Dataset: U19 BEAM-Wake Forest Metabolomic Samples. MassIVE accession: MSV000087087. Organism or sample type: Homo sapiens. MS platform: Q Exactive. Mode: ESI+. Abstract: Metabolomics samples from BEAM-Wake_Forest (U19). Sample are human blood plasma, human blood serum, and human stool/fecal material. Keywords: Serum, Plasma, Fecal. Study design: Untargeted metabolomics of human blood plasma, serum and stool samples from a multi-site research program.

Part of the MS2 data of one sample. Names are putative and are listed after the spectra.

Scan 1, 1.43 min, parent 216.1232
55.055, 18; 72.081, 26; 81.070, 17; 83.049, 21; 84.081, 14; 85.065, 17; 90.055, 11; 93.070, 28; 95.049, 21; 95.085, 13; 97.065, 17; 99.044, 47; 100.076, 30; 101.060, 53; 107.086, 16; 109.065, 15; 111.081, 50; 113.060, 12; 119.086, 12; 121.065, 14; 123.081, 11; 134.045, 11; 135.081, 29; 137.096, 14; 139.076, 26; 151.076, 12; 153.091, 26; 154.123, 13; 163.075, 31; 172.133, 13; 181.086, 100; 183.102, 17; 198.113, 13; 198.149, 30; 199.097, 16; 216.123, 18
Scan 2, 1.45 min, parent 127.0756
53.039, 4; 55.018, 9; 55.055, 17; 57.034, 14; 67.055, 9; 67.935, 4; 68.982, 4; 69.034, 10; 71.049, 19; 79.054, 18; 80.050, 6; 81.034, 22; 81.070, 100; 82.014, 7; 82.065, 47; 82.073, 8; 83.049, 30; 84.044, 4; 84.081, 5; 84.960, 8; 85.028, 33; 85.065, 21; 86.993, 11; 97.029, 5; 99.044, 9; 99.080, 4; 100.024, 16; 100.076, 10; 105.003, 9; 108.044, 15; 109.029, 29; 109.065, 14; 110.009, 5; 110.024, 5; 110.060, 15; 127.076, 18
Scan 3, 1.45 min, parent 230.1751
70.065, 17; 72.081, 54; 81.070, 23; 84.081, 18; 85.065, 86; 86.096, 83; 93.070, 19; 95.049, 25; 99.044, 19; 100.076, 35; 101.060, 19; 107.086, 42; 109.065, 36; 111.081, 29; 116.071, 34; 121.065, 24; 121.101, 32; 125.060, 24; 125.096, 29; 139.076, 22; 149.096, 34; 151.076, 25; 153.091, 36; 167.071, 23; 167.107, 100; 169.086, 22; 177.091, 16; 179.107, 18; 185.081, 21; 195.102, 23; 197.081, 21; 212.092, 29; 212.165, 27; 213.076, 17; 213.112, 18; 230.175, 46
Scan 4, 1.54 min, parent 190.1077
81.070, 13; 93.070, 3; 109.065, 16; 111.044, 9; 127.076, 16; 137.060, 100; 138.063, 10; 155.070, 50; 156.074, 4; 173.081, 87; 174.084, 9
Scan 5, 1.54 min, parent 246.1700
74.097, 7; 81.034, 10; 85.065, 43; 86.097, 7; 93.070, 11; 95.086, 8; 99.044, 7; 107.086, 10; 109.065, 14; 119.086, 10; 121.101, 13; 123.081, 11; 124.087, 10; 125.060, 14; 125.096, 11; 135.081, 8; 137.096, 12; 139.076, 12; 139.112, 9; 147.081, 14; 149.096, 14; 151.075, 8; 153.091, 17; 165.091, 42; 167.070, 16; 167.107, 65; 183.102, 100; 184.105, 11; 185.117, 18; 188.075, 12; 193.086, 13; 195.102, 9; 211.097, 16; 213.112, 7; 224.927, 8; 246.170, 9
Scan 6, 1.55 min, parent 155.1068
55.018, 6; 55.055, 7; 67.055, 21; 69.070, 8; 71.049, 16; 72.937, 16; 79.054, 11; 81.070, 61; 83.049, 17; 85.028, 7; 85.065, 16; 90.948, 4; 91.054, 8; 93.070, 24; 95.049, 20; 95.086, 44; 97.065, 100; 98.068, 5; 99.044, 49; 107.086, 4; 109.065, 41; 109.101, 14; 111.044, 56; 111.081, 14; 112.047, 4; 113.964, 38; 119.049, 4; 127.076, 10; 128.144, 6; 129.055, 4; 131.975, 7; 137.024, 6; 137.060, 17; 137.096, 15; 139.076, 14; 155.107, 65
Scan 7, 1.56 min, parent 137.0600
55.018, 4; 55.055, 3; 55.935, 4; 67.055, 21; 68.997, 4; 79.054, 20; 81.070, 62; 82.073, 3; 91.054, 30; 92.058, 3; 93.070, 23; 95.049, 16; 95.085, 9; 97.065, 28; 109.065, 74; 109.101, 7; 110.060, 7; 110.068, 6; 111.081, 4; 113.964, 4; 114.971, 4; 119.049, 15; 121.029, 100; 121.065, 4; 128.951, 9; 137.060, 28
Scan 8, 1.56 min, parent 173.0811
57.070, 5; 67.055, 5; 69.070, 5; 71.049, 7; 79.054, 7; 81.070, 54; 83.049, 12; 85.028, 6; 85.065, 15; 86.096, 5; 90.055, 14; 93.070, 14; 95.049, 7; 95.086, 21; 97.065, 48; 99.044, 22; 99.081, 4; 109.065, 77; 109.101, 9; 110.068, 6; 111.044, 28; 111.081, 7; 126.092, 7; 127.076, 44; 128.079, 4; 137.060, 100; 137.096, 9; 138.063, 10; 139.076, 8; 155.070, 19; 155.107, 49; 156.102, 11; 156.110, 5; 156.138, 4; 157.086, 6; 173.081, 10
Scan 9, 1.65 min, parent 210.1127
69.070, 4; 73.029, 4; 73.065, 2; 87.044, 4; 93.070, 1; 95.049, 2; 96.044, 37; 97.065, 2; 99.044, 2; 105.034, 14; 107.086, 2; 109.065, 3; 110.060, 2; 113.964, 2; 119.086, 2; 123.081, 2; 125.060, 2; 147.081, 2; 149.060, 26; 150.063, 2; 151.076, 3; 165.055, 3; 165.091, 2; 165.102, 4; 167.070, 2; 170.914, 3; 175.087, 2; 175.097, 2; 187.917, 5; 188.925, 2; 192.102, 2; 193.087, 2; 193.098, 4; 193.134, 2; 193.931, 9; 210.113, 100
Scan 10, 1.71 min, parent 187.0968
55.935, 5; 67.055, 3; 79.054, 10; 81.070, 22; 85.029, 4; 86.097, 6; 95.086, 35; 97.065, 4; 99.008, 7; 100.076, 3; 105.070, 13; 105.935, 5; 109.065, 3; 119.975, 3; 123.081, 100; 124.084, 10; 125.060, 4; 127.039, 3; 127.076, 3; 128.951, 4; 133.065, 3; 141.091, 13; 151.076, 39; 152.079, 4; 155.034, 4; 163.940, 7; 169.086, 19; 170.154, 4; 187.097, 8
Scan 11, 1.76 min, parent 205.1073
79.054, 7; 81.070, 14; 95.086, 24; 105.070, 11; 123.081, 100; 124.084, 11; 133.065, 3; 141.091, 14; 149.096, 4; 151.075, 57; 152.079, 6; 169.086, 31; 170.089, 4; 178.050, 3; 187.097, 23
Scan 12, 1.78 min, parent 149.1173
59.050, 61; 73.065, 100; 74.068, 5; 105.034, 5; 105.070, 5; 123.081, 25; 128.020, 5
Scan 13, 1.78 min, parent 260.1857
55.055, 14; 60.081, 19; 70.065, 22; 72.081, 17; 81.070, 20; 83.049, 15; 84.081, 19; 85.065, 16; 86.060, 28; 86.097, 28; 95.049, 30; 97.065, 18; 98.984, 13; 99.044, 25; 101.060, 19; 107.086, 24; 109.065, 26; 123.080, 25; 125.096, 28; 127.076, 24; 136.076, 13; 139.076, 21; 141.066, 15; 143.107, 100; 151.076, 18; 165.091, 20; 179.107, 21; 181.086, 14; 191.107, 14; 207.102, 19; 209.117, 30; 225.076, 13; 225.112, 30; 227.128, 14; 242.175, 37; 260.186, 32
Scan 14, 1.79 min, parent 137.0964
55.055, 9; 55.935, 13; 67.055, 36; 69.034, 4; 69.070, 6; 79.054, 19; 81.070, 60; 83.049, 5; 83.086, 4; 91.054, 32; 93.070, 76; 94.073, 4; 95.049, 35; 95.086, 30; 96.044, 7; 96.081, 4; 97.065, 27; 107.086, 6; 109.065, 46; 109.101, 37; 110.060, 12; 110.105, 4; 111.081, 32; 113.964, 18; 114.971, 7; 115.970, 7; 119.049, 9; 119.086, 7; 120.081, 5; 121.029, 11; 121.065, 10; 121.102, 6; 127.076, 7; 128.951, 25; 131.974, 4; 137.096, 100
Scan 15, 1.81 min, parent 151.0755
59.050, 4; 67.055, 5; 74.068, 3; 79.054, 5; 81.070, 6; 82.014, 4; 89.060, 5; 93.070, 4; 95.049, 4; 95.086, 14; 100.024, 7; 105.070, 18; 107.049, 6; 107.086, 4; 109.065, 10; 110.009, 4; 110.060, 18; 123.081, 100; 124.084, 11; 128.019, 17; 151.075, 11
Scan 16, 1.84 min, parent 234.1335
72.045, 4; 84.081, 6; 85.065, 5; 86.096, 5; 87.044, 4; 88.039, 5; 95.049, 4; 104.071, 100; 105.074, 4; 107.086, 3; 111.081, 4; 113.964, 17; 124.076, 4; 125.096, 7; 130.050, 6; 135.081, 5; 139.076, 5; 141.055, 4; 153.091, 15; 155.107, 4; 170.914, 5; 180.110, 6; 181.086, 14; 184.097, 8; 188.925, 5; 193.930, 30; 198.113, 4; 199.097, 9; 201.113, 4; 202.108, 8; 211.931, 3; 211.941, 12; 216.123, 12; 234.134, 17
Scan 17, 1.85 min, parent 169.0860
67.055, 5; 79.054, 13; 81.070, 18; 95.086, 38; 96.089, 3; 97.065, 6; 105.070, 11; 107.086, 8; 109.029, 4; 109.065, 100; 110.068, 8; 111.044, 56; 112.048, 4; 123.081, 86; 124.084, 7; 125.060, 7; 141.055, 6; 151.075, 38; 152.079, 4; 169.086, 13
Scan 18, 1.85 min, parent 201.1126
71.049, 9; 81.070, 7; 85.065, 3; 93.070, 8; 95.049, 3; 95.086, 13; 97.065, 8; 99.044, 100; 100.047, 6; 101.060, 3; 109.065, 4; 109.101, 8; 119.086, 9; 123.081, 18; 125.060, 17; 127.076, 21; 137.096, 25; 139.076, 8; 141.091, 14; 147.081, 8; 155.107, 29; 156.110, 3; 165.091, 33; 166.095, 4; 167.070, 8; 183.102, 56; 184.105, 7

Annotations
1 (216.1232): Composition C10H18NO4+; not identified further.
Peak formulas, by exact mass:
  m/z 216.123 C10H18NO4+ precursor
  m/z 199.097 C10H15O4+ loss of NH3
  m/z 198.113 C10H16NO3+ loss of H2O
  m/z 181.086 C10H13O3+ loss of H2O + NH3
  m/z 172.133 C9H18NO2+ loss of CO2
  m/z 163.075 C10H11O2+ loss of 2 H2O + NH3
  m/z 154.123 C9H16NO+ loss of CH2O3
  m/z 153.091 C9H13O2+ loss of CH5NO2
  m/z 151.076 C9H11O2+ loss of CH7NO2
  m/z 139.076 C8H11O2+ loss of C2H7NO2
  m/z 137.096 C9H13O+ loss of CH5NO3
  m/z 135.081 C9H11O+ loss of CH7NO3
  m/z 123.081 C8H11O+ loss of C2H7NO3
  m/z 121.065 C8H9O+ loss of C2H9NO3
  m/z 119.086 C9H11+ loss of CH7NO4
  m/z 113.060 C6H9O2+
  m/z 111.081 C7H11O+
  m/z 109.065 C7H9O+
  m/z 107.086 C8H11+
  m/z 101.060 C5H9O2+
  m/z 99.044 C5H7O2+
  m/z 97.065 C6H9O+
  m/z 95.085 C7H11+
  m/z 95.049 C6H7O+
  m/z 93.070 C7H9+
  m/z 85.065 C5H9O+
  m/z 83.049 C5H7O+
  m/z 81.070 C6H9+
  m/z 55.055 C4H7+
2 (127.0756): Composition C7H11O2+; not identified further.
Peak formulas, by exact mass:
  m/z 127.076 C7H11O2+ precursor
  m/z 109.065 C7H9O+ loss of H2O
  m/z 99.080 C6H11O+ loss of CO
  m/z 99.044 C5H7O2+ loss of C2H4
  m/z 97.029 C5H5O2+ loss of C2H6
  m/z 85.065 C5H9O+ loss of C2H2O
  m/z 85.028 C4H5O2+ loss of C3H6
  m/z 83.049 C5H7O+ loss of C2H4O
  m/z 81.070 C6H9+ loss of CH2O2
  m/z 81.034 C5H5O+ loss of C2H6O
  m/z 79.054 C6H7+ loss of CH4O2
  m/z 71.049 C4H7O+ loss of C3H4O
  m/z 69.034 C4H5O+ loss of C3H6O
  m/z 67.055 C5H7+ loss of C2H4O2
  m/z 57.034 C3H5O+ loss of C4H6O
  m/z 55.055 C4H7+ loss of C3H4O2
  m/z 55.018 C3H3O+ loss of C4H8O
3 (230.1751): Composition C12H24NO3+; not identified further. Confidence 1.00.
Peak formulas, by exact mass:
  m/z 230.175 C12H24NO3+ precursor
  m/z 212.165 C12H22NO2+ loss of H2O
  m/z 167.107 C10H15O2+ loss of C2H9NO
  m/z 153.091 C9H13O2+ loss of C3H11NO
  m/z 149.096 C10H13O+ loss of C2H11NO2
  m/z 125.096 C8H13O+
  m/z 125.060 C7H9O2+
  m/z 121.101 C9H13+
  m/z 121.065 C8H9O+
  m/z 111.081 C7H11O+
  m/z 109.065 C7H9O+
  m/z 107.086 C8H11+
  m/z 101.060 C5H9O2+
  m/z 99.044 C5H7O2+
  m/z 95.049 C6H7O+
  m/z 93.070 C7H9+
  m/z 85.065 C5H9O+
  m/z 81.070 C6H9+
4 (190.1077): Composition C8H16NO4+; not identified further.
Peak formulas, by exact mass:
  m/z 173.081 C8H13O4+ loss of NH3
  m/z 155.070 C8H11O3+ loss of H2O + NH3
  m/z 137.060 C8H9O2+ loss of 2 H2O + NH3
  m/z 127.076 C7H11O2+ loss of CH5NO2
  m/z 111.044 C6H7O2+ loss of C2H9NO2
  m/z 109.065 C7H9O+ loss of CH7NO3
  m/z 81.070 C6H9+
5 (246.1700): Ion C12H24NO4+, likely [M+NH4]+ of C12H20O4; structure open.
Peak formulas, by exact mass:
  m/z 246.170 C12H24NO4+ precursor
  m/z 185.117 C10H17O3+ loss of C2H7NO
  m/z 183.102 C10H15O3+ loss of C2H9NO
  m/z 167.107 C10H15O2+ loss of C2H9NO2
  m/z 165.091 C10H13O2+ loss of C2H11NO2
  m/z 153.091 C9H13O2+ loss of C3H11NO2
  m/z 151.075 C9H11O2+ loss of C3H13NO2
  m/z 149.096 C10H13O+ loss of C2H11NO3
  m/z 147.081 C10H11O+ loss of C2H13NO3
  m/z 139.112 C9H15O+
  m/z 137.096 C9H13O+
  m/z 135.081 C9H11O+
  m/z 125.096 C8H13O+
  m/z 125.060 C7H9O2+
  m/z 123.081 C8H11O+
  m/z 121.101 C9H13+
  m/z 119.086 C9H11+
  m/z 109.065 C7H9O+
  m/z 107.086 C8H11+
  m/z 99.044 C5H7O2+
  m/z 95.086 C7H11+
  m/z 93.070 C7H9+
  m/z 85.065 C5H9O+
  m/z 81.034 C5H5O+
6 (155.1068): Composition C9H15O2+; not identified further. Confidence 1.00.
Peak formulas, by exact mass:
  m/z 155.107 C9H15O2+ precursor
  m/z 139.076 C8H11O2+ loss of CH4
  m/z 137.096 C9H13O+ loss of H2O
  m/z 127.076 C7H11O2+ loss of C2H4
  m/z 111.081 C7H11O+ loss of C2H4O
  m/z 111.044 C6H7O2+ loss of C3H8
  m/z 109.101 C8H13+ loss of CH2O2
  m/z 109.065 C7H9O+ loss of C2H6O
  m/z 99.044 C5H7O2+ loss of C4H8
  m/z 97.065 C6H9O+ loss of C3H6O
  m/z 95.086 C7H11+ loss of C2H4O2
  m/z 95.049 C6H7O+ loss of C3H8O
  m/z 93.070 C7H9+ loss of C2H6O2
  m/z 91.054 C7H7+ loss of C2H8O2
  m/z 85.065 C5H9O+ loss of C4H6O
  m/z 85.028 C4H5O2+ loss of C5H10
  m/z 83.049 C5H7O+ loss of C4H8O
  m/z 81.070 C6H9+ loss of C3H6O2
  m/z 79.054 C6H7+ loss of C3H8O2
  m/z 71.049 C4H7O+ loss of C5H8O
  m/z 69.070 C5H9+ loss of C4H6O2
  m/z 67.055 C5H7+ loss of C4H8O2
  m/z 55.055 C4H7+
  m/z 55.018 C3H3O+
7 (137.0600): Composition C8H9O2+; not identified further. Co-elutes with 4, which gives this ion as a fragment: possibly formed in the source.
Peak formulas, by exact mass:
  m/z 137.060 C8H9O2+ precursor
  m/z 121.029 C7H5O2+ loss of CH4
  m/z 119.049 C8H7O+ loss of H2O
  m/z 109.065 C7H9O+ loss of CO
  m/z 95.049 C6H7O+ loss of C2H2O
  m/z 93.070 C7H9+ loss of CO2
  m/z 91.054 C7H7+ loss of CH2O2
  m/z 81.070 C6H9+ loss of C2O2
  m/z 79.054 C6H7+ loss of C2H2O2
  m/z 67.055 C5H7+ loss of C3H2O2
  m/z 55.018 C3H3O+ loss of C5H6O
8 (173.0811): Composition C8H13O4+; not identified further.
Peak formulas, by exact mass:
  m/z 173.081 C8H13O4+ precursor
  m/z 155.070 C8H11O3+ loss of H2O
  m/z 137.060 C8H9O2+ loss of 2 H2O
  m/z 127.076 C7H11O2+ loss of CH2O2
  m/z 111.081 C7H11O+ loss of CH2O3
  m/z 111.044 C6H7O2+ loss of C2H6O2
  m/z 109.065 C7H9O+ loss of CH2O2 + H2O
  m/z 99.081 C6H11O+ loss of C2H2O3
  m/z 99.044 C5H7O2+ loss of C3H6O2
  m/z 97.065 C6H9O+ loss of C2H4O3
  m/z 95.086 C7H11+ loss of CH2O4
  m/z 95.049 C6H7O+ loss of C2H6O3
  m/z 93.070 C7H9+ loss of CH4O4
  m/z 85.065 C5H9O+ loss of C3H4O3
  m/z 85.028 C4H5O2+ loss of C4H8O2
  m/z 83.049 C5H7O+ loss of C3H6O3
  m/z 81.070 C6H9+ loss of C2H4O4
  m/z 79.054 C6H7+ loss of C2H6O4
  m/z 71.049 C4H7O+
  m/z 69.070 C5H9+
  m/z 67.055 C5H7+
  m/z 57.070 C4H9+
9 (210.1127): Composition C11H16NO3+; not identified further. Confidence 0.96.
Chance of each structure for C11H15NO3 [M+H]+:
  N,N-bis(2-hydroxyethyl)benzamide, O=C(c1ccccc1)N(CCO)CCO (0.11)
  not listed (0.89)
Peak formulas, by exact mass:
  m/z 210.113 C11H16NO3+ precursor
  m/z 193.087 C11H13O3+ loss of NH3
  m/z 192.102 C11H14NO2+ loss of H2O
  m/z 167.070 C9H11O3+ loss of C2H5N
  m/z 165.091 C10H13O2+ loss of CH3NO
  m/z 165.055 C9H9O3+ loss of C2H7N
  m/z 151.076 C9H11O2+ loss of C2H5NO
  m/z 149.060 C9H9O2+ loss of C2H7NO
  m/z 147.081 C10H11O+ loss of CH5NO2
  m/z 125.060 C7H9O2+ loss of C4H7NO
  m/z 123.081 C8H11O+ loss of C3H5NO2
  m/z 119.086 C9H11+ loss of C2H5NO3
  m/z 110.060 C6H8NO+
  m/z 109.065 C7H9O+
  m/z 107.086 C8H11+
  m/z 105.034 C7H5O+
  m/z 99.044 C5H7O2+
  m/z 97.065 C6H9O+
  m/z 96.044 C5H6NO+
  m/z 95.049 C6H7O+
  m/z 93.070 C7H9+
  m/z 87.044 C4H7O2+
  m/z 73.065 C4H9O+
  m/z 73.029 C3H5O2+
  m/z 69.070 C5H9+
10 (187.0968): Composition C9H15O4+; not identified further. Confidence 1.00.
Peak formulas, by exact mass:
  m/z 187.097 C9H15O4+ precursor
  m/z 169.086 C9H13O3+ loss of H2O
  m/z 151.076 C9H11O2+ loss of 2 H2O
  m/z 141.091 C8H13O2+ loss of CH2O2
  m/z 123.081 C8H11O+ loss of CH2O2 + H2O
  m/z 105.070 C8H9+ loss of CH6O4
  m/z 99.008 C4H3O3+ loss of C5H12O
  m/z 97.065 C6H9O+ loss of C3H6O3
  m/z 95.086 C7H11+ loss of C2H4O4
  m/z 81.070 C6H9+
  m/z 79.054 C6H7+
11 (205.1073): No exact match. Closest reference: Hydroxysebacic acid, O=C(O)CCCCCCC(O)CC(=O)O ([M+H]+ 219.1227), shifted by -14.0157 (-CH2). Formula C9H16O5, [M+H]+. The scaffold is a hypothesis.
Peak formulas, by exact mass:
  m/z 187.097 C9H15O4+ loss of H2O
  m/z 169.086 C9H13O3+ loss of 2 H2O
  m/z 151.075 C9H11O2+ loss of 3 H2O
  m/z 141.091 C8H13O2+ loss of CH2O2 + H2O
  m/z 133.065 C9H9O+ loss of H8O4
  m/z 123.081 C8H11O+ loss of CH6O4
  m/z 105.070 C8H9+
  m/z 95.086 C7H11+
  m/z 81.070 C6H9+
  m/z 79.054 C6H7+
12 (149.1173): Ion C7H17O3+, likely [M+H]+ of C7H16O3; structure open. Class: Organooxygen compounds. Confidence 0.98.
Peak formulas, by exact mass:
  m/z 73.065 C4H9O+ loss of C3H8O2
  m/z 59.050 C3H7O+ loss of C4H10O2
13 (260.1857): Composition C13H26NO4+; not identified further. Confidence 0.98.
Peak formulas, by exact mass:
  m/z 260.186 C13H26NO4+ precursor
  m/z 242.175 C13H24NO3+ loss of H2O
  m/z 179.107 C11H15O2+ loss of C2H11NO2
  m/z 165.091 C10H13O2+ loss of C3H13NO2
  m/z 143.107 C8H15O2+
  m/z 139.076 C8H11O2+
  m/z 127.076 C7H11O2+
  m/z 125.096 C8H13O+
  m/z 123.080 C8H11O+
  m/z 109.065 C7H9O+
  m/z 107.086 C8H11+
  m/z 101.060 C5H9O2+
  m/z 99.044 C5H7O2+
  m/z 97.065 C6H9O+
  m/z 95.049 C6H7O+
  m/z 85.065 C5H9O+
  m/z 83.049 C5H7O+
  m/z 81.070 C6H9+
  m/z 55.055 C4H7+
14 (137.0964): Composition C9H13O+; not identified further. Confidence 0.98.
Peak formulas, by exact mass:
  m/z 137.096 C9H13O+ precursor
  m/z 121.065 C8H9O+ loss of CH4
  m/z 119.086 C9H11+ loss of H2O
  m/z 111.081 C7H11O+ loss of C2H2
  m/z 109.101 C8H13+ loss of CO
  m/z 109.065 C7H9O+ loss of C2H4
  m/z 107.086 C8H11+ loss of CH2O
  m/z 97.065 C6H9O+ loss of C3H4
  m/z 95.086 C7H11+ loss of C2H2O
  m/z 95.049 C6H7O+ loss of C3H6
  m/z 93.070 C7H9+ loss of C2H4O
  m/z 91.054 C7H7+ loss of C2H6O
  m/z 83.086 C6H11+ loss of C3H2O
  m/z 83.049 C5H7O+ loss of C4H6
  m/z 81.070 C6H9+ loss of C3H4O
  m/z 79.054 C6H7+ loss of C3H6O
  m/z 69.070 C5H9+ loss of C4H4O
  m/z 69.034 C4H5O+ loss of C5H8
  m/z 67.055 C5H7+ loss of C4H6O
  m/z 55.055 C4H7+ loss of C5H6O
15 (151.0755): Composition C9H11O2+; not identified further.
Peak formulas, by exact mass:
  m/z 151.075 C9H11O2+ precursor
  m/z 123.081 C8H11O+ loss of CO
  m/z 109.065 C7H9O+ loss of C2H2O
  m/z 107.049 C7H7O+ loss of C2H4O
  m/z 105.070 C8H9+ loss of CH2O2
  m/z 95.086 C7H11+ loss of C2O2
  m/z 95.049 C6H7O+ loss of C3H4O
  m/z 93.070 C7H9+ loss of C2H2O2
  m/z 81.070 C6H9+ loss of C3H2O2
  m/z 79.054 C6H7+ loss of C3H4O2
  m/z 67.055 C5H7+ loss of C4H4O2
16 (234.1335): Ion C10H20NO5+, likely [M+H]+ of C10H19NO5; structure open. Class: Carboxylic acids and derivatives. Confidence 0.98.
Chance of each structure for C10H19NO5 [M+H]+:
  Methyl pantothenate, COC(=O)CCNC(=O)C(O)C(C)(C)CO (0.49)
  not listed (0.51)
Peak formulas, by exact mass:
  m/z 234.134 C10H20NO5+ precursor
  m/z 216.123 C10H18NO4+ loss of H2O
  m/z 202.108 C9H16NO4+ loss of CH4O
  m/z 199.097 C10H15O4+ loss of H2O + NH3
  m/z 184.097 C9H14NO3+ loss of CH6O2
  m/z 181.086 C10H13O3+ loss of 2 H2O + NH3
  m/z 155.107 C9H15O2+ loss of CH5NO3
  m/z 153.091 C9H13O2+ loss of CH7NO3
  m/z 141.055 C7H9O3+ loss of C3H11NO2
  m/z 139.076 C8H11O2+ loss of C2H9NO3
  m/z 135.081 C9H11O+ loss of CH9NO4
  m/z 130.050 C5H8NO3+
  m/z 125.096 C8H13O+
  m/z 104.071 C4H10NO2+
  m/z 88.039 C3H6NO2+
  m/z 87.044 C4H7O2+
  m/z 86.096 C5H12N+
  m/z 85.065 C5H9O+
  m/z 84.081 C5H10N+
  m/z 72.045 C3H6NO+
17 (169.0860): Composition C9H13O3+; not identified further.
Chance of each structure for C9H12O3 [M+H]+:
  3-methyl-2-(3-oxobutyl)-2H-furan-5-one, CC(=O)CCC1OC(=O)C=C1C (0.18)
  Epoxyoxophorone, CC1(C)CC(=O)C2OC2(C)C1=O (0.04)
  2-(3-oxobutyl)cyclopentane-1,3-dione, CC(=O)CCC1C(=O)CCC1=O (0.03)
  CC(=O)CCC1=C(C)COC1=O (in silico) (0.03)
  not listed (0.72)
Peak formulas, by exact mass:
  m/z 169.086 C9H13O3+ precursor
  m/z 151.075 C9H11O2+ loss of H2O
  m/z 141.055 C7H9O3+ loss of C2H4
  m/z 125.060 C7H9O2+ loss of C2H4O
  m/z 123.081 C8H11O+ loss of CH2O2
  m/z 111.044 C6H7O2+ loss of C3H6O
  m/z 109.065 C7H9O+ loss of C2H4O2
  m/z 107.086 C8H11+ loss of CH2O3
  m/z 105.070 C8H9+ loss of CH2O2 + H2O
  m/z 97.065 C6H9O+ loss of C3H4O2
  m/z 95.086 C7H11+ loss of C2H2O3
  m/z 81.070 C6H9+ loss of C3H4O3
  m/z 79.054 C6H7+ loss of C3H6O3
  m/z 67.055 C5H7+
18 (201.1126): Composition C10H17O4+; not identified further. Confidence 1.00.
Peak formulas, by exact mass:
  m/z 183.102 C10H15O3+ loss of H2O
  m/z 167.070 C9H11O3+ loss of CH6O
  m/z 165.091 C10H13O2+ loss of 2 H2O
  m/z 155.107 C9H15O2+ loss of CH2O2
  m/z 147.081 C10H11O+ loss of 3 H2O
  m/z 141.091 C8H13O2+ loss of C2H4O2
  m/z 139.076 C8H11O2+ loss of C2H6O2
  m/z 137.096 C9H13O+ loss of CH2O2 + H2O
  m/z 127.076 C7H11O2+ loss of C3H6O2
  m/z 125.060 C7H9O2+ loss of C3H8O2
  m/z 123.081 C8H11O+ loss of C2H6O3
  m/z 119.086 C9H11+ loss of CH6O4
  m/z 109.101 C8H13+ loss of C2H4O4
  m/z 109.065 C7H9O+ loss of C3H8O3
  m/z 99.044 C5H7O2+
  m/z 97.065 C6H9O+
  m/z 95.086 C7H11+
  m/z 93.070 C7H9+
  m/z 81.070 C6H9+
  m/z 71.049 C4H7O+
